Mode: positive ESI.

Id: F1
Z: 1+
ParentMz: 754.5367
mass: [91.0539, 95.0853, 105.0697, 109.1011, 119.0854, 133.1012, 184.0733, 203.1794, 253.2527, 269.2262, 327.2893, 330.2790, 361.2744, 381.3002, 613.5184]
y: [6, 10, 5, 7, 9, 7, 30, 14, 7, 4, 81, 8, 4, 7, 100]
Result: Main product ions: 613.5184 C40H69O4+, 327.2893 C20H39O3+. Composition C42H77NO8P+; not identified further. Likely class: Glycerophospholipids. Retention time: 20.0 min.

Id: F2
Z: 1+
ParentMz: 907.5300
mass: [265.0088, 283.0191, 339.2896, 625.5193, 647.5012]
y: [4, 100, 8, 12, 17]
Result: Main product ions: 339.2896 C21H39O3+, 283.0191 C6H13NaO9P+, 265.0088 C6H11NaO8P+. Ion C47H81NaO13P+, likely [M+Na]+ of C47H81O13P; structure open. Likely class: Glycerophospholipids. Retention time: 15.1 min.

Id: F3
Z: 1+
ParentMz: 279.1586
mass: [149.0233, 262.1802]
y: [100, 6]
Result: Ion C16H23O4+, likely [M+H]+ of C16H22O4; structure open. Likely class: Benzene and substituted derivatives. Retention time: 16.3 min.
Ranked candidates for C16H22O4 [M+H]+: Diisobutyl phthalate, CC(C)COC(=O)c1ccccc1C(=O)OCC(C)C: 29%; Dibutyl phthalate, CCCCOC(=O)c1ccccc1C(=O)OCCCC: 7%; Octyl hydrogen phthalate, CCCCCCCCOC(=O)c1ccccc1C(=O)O: 6%; something else: 58%

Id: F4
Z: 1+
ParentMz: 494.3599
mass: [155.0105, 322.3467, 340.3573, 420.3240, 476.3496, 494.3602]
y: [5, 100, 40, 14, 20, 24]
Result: Main product ions: 476.3496 C25H51NO5P+, 420.3240 C22H47NO4P+, 340.3573 C22H46NO+, 322.3467 C22H44N+, 155.0105 C3H8O5P+. Lipid LPE O-20:1 (C25H52NO6P, [M+H]+); chains and positions are not fixed. Retention time: 12.3 min.

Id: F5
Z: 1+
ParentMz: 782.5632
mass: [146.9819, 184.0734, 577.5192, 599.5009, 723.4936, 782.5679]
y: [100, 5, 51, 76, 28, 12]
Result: Assigned ions: 723.4936 C39H73NaO8P+, 146.9819 C2H5NaO4P+. Lipid PC 34:1 (C42H82NO8P, [M+Na]+); chains and positions are not fixed. Retention time: 20.4 min.

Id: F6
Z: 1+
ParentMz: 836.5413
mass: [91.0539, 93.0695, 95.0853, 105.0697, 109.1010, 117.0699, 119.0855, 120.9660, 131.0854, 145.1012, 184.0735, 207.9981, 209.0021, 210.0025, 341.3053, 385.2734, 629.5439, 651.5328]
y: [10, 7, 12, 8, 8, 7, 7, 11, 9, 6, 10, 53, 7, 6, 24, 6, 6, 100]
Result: Lipid: PS 40:6 (C46H78NO10P, [M+H]+). Sum composition; the individual chains are not resolved. Retention time: 17.4 min.

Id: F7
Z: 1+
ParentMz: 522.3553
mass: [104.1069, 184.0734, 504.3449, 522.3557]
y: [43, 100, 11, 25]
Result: Fragments: 184.0734 C5H15NO4P+, 104.1069 C5H14NO+. Level 3: LPC 18:1 | C26H52NO7P | [M+H]+. Retention time: 7.8 min.

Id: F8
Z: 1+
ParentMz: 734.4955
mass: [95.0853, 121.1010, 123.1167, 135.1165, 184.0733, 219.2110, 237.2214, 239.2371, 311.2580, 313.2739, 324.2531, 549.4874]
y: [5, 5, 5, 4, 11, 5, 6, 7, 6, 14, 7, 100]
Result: Fragment formulas: 549.4874 C35H65O4+, 313.2739 C19H37O3+. [M+H]+ of PS 32:1, C38H72NO10P (rule-based lipid annotation). Sum composition; the individual chains are not resolved. Retention time: 15.3 min.

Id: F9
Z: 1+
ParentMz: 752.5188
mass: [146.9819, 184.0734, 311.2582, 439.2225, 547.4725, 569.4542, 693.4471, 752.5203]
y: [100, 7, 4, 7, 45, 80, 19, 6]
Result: Assigned ions: 693.4471 C37H67NaO8P+, 547.4725 C35H63O4+, 146.9819 C2H5NaO4P+. Ion C40H76NNaO8P+, likely [M+Na]+ of C40H76NO8P; structure open. Likely class: Glycerophospholipids. Retention time: 16.8 min.

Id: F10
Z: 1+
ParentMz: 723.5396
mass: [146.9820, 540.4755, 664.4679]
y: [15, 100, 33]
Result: Fragment formulas: 664.4679 C36H68NNaO6P+, 146.9820 C2H5NaO4P+. Lipid SM 34:2;O2 (C39H77N2O6P, [M+Na]+); chains and positions are not fixed. Retention time: 16.2 min.

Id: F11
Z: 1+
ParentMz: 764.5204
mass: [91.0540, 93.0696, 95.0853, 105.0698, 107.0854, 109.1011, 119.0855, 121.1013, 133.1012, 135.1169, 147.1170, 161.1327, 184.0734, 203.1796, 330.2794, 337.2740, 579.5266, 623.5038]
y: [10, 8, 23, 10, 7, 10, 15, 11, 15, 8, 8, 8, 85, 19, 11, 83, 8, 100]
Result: Assigned ions: 337.2740 C21H37O3+, 203.1796 C15H23+, 184.0734 C5H15NO4P+, 95.0853 C7H11+. Composition C43H75NO8P+; not identified further. Likely class: Glycerophospholipids. Retention time: 17.8 min.

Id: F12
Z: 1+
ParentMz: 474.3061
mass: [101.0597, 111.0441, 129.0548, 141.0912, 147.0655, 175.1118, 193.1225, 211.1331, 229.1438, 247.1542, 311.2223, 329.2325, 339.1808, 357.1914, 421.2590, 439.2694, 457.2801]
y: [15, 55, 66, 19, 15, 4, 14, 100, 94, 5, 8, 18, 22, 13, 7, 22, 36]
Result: Main product ions: 229.1438 C12H21O4+, 211.1331 C12H19O3+, 129.0548 C6H9O3+, 111.0441 C6H7O2+. Composition C24H44NO8+; not identified further. Retention time: 4.8 min.

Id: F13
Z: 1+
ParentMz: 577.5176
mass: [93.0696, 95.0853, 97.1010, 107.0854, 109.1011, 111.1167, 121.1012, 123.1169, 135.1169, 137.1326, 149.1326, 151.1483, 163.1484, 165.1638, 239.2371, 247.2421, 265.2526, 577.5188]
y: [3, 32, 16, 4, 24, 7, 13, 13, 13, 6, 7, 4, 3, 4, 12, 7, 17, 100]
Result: Main product ions: 265.2526 C18H33O+, 135.1169 C10H15+, 123.1169 C9H15+, 109.1011 C8H13+, 97.1010 C7H13+, 95.0853 C7H11+. Composition C37H69O4+; not identified further. Likely class: Glycerolipids. Retention time: 16.7 min.

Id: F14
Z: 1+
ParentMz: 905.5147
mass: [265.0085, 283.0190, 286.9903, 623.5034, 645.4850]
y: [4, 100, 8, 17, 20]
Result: Lipid PI 38:6 (C47H79O13P, [M+Na]+); chains and positions are not fixed. Retention time: 14.6 min.

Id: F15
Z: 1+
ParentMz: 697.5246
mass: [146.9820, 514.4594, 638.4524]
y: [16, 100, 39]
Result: Fragment formulas: 638.4524 C34H66NNaO6P+, 514.4594 C32H61NNaO2+, 146.9820 C2H5NaO4P+. Lipid SM 32:1;O2 (C37H75N2O6P, [M+Na]+); chains and positions are not fixed. Retention time: 15.9 min.

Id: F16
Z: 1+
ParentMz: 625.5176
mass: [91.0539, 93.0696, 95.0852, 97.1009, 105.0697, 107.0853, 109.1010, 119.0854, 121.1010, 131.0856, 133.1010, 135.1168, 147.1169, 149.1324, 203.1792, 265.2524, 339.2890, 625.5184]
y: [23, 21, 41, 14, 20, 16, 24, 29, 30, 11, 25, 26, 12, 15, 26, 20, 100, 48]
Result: Assigned ions: 339.2890 C21H39O3+, 95.0852 C7H11+. Composition C41H69O4+; not identified further. Likely class: Glycerolipids. Retention time: 19.2 min.

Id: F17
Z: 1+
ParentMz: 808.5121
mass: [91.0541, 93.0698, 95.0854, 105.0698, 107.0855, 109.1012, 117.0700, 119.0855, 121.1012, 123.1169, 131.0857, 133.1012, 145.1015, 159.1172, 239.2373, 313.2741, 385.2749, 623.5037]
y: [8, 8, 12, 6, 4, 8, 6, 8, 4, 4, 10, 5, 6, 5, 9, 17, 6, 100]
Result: Peaks explained: 313.2741 C19H37O3+, 239.2373 C16H31O+, 131.0857 C10H11+, 109.1012 C8H13+, 95.0854 C7H11+, 91.0541 C7H7+. phosphatidylserine; PS 38:6; C44H74NO10P; [M+H]+. Retention time: 14.7 min.

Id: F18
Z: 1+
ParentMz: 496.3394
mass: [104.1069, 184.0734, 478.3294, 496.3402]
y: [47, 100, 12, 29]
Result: Main product ions: 184.0734 C5H15NO4P+, 104.1069 C5H14NO+. Level 3: LPC 16:0 | C24H50NO7P | [M+H]+. Retention time: 7.5 min.

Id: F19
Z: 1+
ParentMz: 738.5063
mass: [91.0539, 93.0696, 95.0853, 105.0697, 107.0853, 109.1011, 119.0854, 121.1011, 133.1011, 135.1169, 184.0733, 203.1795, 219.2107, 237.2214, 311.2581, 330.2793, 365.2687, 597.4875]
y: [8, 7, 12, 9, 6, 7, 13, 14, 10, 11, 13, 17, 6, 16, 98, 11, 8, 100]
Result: Main product ions: 311.2581 C19H35O3+, 203.1795 C15H23+. Composition C41H73NO8P+; not identified further. Likely class: Glycerophospholipids. Retention time: 17.2 min.

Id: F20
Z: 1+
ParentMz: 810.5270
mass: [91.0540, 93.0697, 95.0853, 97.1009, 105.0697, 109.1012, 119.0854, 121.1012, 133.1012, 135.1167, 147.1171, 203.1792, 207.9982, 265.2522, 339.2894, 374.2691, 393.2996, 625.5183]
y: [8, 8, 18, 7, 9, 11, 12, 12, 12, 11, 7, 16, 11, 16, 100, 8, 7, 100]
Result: Fragments: 339.2894 C21H39O3+, 95.0853 C7H11+. PS 38:5, C44H76NO10P, [M+H]+; phosphatidylserine by its class-specific fragments. Retention time: 15.7 min.

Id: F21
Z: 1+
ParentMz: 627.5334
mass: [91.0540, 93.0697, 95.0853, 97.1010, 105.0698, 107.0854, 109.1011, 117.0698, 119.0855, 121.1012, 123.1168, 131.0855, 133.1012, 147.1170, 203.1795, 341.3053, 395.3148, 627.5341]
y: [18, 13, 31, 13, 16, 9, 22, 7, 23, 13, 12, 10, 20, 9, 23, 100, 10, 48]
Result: Main product ions: 341.3053 C21H41O3+, 95.0853 C7H11+. Ion C41H71O4+, likely [M+H-H2O]+ of C41H72O5; structure open. Likely class: Glycerolipids. Retention time: 15.7 min.

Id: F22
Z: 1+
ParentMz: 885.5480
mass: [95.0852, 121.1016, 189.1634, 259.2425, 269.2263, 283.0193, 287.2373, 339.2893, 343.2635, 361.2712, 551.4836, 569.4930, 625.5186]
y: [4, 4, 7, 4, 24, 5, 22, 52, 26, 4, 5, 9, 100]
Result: Assigned ions: 343.2635 C23H35O2+, 339.2893 C21H39O3+, 269.2263 C20H29+. Ion C47H82O13P+, likely [M+H]+ of C47H81O13P; structure open. Likely class: Glycerophospholipids. Retention time: 15.1 min.

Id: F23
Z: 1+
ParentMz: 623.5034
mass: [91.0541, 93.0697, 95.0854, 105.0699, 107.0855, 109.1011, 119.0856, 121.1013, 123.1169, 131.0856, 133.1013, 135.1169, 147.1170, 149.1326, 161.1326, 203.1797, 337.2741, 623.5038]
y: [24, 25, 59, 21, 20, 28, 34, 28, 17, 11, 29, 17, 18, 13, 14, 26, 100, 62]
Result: Fragments: 337.2741 C21H37O3+, 95.0854 C7H11+. Ion C41H67O4+, likely [M+H-H2O]+ of C41H68O5; structure open. Likely class: Glycerolipids. Retention time: 13.6 min.

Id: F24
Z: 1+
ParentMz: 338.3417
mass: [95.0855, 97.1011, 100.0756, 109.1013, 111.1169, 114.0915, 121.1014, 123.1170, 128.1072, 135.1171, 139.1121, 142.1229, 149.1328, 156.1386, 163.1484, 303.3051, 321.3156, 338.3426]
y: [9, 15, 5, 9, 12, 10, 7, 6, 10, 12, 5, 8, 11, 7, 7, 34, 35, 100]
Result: C22H43NO, seen as [M+H]+: FA 22:1 amide. The chain is known only by its carbons and double bonds. Belongs to fatty acid amide. Retention time: 13.8 min.

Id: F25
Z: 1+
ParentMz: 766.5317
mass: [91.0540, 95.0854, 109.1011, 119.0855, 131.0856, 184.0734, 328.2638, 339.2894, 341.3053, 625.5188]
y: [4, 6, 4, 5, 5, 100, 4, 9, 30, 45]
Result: Fragment formulas: 341.3053 C21H41O3+, 339.2894 C21H39O3+, 184.0734 C5H15NO4P+, 95.0854 C7H11+. Composition C43H77NO8P+; not identified further. Likely class: Glycerophospholipids. Retention time: 19.7 min.

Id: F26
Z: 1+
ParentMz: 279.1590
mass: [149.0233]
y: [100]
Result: Ion C16H23O4+, likely [M+H]+ of C16H22O4; structure open. Likely class: Benzene and substituted derivatives. Retention time: 7.0 min.
Ranked candidates for C16H22O4 [M+H]+: Dibutyl phthalate, CCCCOC(=O)c1ccccc1C(=O)OCCCC: 29%; Diisobutyl phthalate, CC(C)COC(=O)c1ccccc1C(=O)OCC(C)C: 7%; Octyl hydrogen phthalate, CCCCCCCCOC(=O)c1ccccc1C(=O)O: 6%; something else: 58%

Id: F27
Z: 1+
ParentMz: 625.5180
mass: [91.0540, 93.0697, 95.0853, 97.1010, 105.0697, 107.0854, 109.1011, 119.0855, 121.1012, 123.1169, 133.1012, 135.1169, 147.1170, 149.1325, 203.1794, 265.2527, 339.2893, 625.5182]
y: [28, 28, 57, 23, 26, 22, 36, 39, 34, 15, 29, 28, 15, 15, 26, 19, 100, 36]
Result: Main product ions: 339.2893 C21H39O3+, 119.0855 C9H11+, 95.0853 C7H11+. Ion C41H69O4+, likely [M+H-H2O]+ of C41H70O5; structure open. Likely class: Glycerolipids. Retention time: 15.0 min.

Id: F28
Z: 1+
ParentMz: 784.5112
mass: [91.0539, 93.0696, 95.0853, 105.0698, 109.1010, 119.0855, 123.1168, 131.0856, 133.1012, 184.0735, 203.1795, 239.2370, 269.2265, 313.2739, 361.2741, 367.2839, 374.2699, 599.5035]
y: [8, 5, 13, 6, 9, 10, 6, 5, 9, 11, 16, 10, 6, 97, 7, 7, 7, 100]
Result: Fragment formulas: 599.5035 C39H67O4+, 313.2739 C19H37O3+, 203.1795 C15H23+, 95.0853 C7H11+. phosphatidylserine; PS 36:4; C42H74NO10P; [M+H]+. Only the total of carbons and double bonds is known. Retention time: 15.2 min.

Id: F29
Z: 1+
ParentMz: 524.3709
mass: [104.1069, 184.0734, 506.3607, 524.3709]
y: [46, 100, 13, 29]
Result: Peaks explained: 506.3607 C26H53NO6P+, 184.0734 C5H15NO4P+, 104.1069 C5H14NO+. LPC 18:0, C26H54NO7P, [M+H]+; lysophosphatidylcholine by its class-specific fragments. The spectrum gives chain length, not branching or attachment site. Retention time: 9.1 min.

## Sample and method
Source: Homo sapiens
Instrument: LTQ Orbitrap Velos
Study design: Lipidomics of human cell lines to see how Zika virus infection changes host lipids, especially sphingolipids. Huh7 cells were mock or Zika infected for 24 and 48 h, HEK293T cells expressed ZIKV NS4B versus empty vector, and Huh7 cells were treated with sphingolipid synthesis inhibitors versus vehicle.
Method: positive ion mode lipidomics, LC-MS/MS
Strain: Huh7 cell line
Material: cultured cells (lipid extract)
Treatment: mock infection
Time: 48 h post infection
Title: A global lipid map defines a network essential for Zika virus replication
